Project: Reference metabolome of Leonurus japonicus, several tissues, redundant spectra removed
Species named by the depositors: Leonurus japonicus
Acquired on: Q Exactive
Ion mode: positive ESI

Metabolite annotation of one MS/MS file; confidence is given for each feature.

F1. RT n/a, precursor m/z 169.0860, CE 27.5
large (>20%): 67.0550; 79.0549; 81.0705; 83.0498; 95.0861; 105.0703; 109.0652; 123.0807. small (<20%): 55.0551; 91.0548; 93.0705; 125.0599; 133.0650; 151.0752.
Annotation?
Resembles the [M+H]+ spectrum of Terrein (CCCC1CC(=O)C(=O)C1=O, m/z 155.0703); the precursor differs by +CH2. Formula C9H12O3, [M+H]+. Likely change: one more CH2 (methylated form or homolog). The link is tentative.

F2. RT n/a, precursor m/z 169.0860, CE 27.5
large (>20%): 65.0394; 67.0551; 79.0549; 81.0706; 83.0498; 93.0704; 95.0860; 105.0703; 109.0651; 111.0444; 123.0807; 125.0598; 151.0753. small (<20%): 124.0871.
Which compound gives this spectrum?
The ion is C9H13O3+. Estimated probability 1.00.

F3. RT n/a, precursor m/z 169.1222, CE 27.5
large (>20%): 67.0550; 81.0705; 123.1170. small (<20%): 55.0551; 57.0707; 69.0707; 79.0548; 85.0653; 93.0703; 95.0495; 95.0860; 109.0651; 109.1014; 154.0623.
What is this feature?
The ion is C10H17O2+. Estimated probability 1.00.

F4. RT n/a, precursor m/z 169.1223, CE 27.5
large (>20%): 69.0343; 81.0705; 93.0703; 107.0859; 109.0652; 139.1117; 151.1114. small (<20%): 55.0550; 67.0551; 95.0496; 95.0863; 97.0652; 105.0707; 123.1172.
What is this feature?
Likely formula C10H16O2 ([M+H]+, ion C10H17O2+). Estimated probability 0.98.

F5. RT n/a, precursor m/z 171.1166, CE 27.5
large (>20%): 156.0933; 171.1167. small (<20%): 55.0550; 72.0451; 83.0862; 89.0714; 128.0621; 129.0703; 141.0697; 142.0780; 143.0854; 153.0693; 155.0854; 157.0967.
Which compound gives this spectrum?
The ion is C13H15+. Estimated probability 0.98.

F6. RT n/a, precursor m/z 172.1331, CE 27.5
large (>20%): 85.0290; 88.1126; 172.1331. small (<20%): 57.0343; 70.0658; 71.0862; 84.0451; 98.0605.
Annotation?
Likely formula C9H17NO2 ([M+H]+, ion C9H18NO2+). Estimated probability 0.97.
Possible structures for C9H17NO2 [M+H]+ (probability): 4-oxo-N-pentylbutanamide, CCCCCNC(=O)CCC=O, p=0.10; N-(3-methylbutyl)-4-oxobutanamide, CC(C)CCNC(=O)CCC=O, p=0.03; CCC(C)CNC(=O)CCC=O (in silico), p=0.03; something else, p=0.84

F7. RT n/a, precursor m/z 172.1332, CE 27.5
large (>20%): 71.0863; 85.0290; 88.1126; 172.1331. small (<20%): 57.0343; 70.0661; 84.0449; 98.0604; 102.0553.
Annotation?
Likely formula C9H17NO2 ([M+H]+, ion C9H18NO2+). Estimated probability 0.97.
Possible structures for C9H17NO2 [M+H]+ (probability): 4-oxo-N-pentylbutanamide, CCCCCNC(=O)CCC=O, p=0.10; N-(3-methylbutyl)-4-oxobutanamide, CC(C)CCNC(=O)CCC=O, p=0.03; CCC(C)CNC(=O)CCC=O (in silico), p=0.03; something else, p=0.84

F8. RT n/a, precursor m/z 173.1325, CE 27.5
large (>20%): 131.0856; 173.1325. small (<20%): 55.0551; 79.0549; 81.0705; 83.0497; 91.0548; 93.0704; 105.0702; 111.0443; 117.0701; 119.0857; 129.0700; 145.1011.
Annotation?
The ion is C13H17+. Estimated probability 1.00.

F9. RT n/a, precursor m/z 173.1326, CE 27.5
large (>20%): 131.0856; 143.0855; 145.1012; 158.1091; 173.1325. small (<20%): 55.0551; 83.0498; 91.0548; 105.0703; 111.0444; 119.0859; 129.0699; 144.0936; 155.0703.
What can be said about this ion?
The ion is C13H17+. Estimated probability 1.00.
Possible structures (probability): 1,1,6-Trimethyl-1,2-dihydronaphthalene, Cc1ccc2c(c1)C=CCC2(C)C as [M+H]+, p=0.19; 4,6,7-trimethyl-1,2,3,4-tetrahydronaphthalen-1-ol, Cc1cc2c(cc1C)C(O)CCC2C as [M+H-H2O]+, p=0.09; 2,2,4,7-tetramethyl-1,3-dihydroinden-1-ol, Cc1ccc(C)c2c1CC(C)(C)C2O as [M+H-H2O]+, p=0.05; something else, p=0.67

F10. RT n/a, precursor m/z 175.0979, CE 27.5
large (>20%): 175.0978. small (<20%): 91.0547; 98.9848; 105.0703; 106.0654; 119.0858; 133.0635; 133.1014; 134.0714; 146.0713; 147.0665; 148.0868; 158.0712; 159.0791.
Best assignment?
The ion is C9H11N4+. Estimated probability 1.00.

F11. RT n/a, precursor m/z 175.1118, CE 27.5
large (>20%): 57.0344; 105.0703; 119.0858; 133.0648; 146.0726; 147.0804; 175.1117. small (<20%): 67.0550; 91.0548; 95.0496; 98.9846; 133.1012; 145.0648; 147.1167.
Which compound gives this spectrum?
The ion is C12H15O+. Estimated probability 0.99.

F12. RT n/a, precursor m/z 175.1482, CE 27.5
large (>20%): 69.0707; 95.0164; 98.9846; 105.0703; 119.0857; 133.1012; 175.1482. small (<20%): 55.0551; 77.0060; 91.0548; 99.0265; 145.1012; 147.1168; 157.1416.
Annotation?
The ion is C13H19+. Estimated probability 1.00.
Possible structures for C13H20O [M+H-H2O]+ (probability): 2,5,5-trimethyl-1,3,6,7-tetrahydronaphthalen-2-ol, CC1(O)CC=C2C(=CCCC2(C)C)C1, p=0.12; CC1=CC2=CC(O)CC(C)(C)C2CC1 (in silico), p=0.03; something else, p=0.85
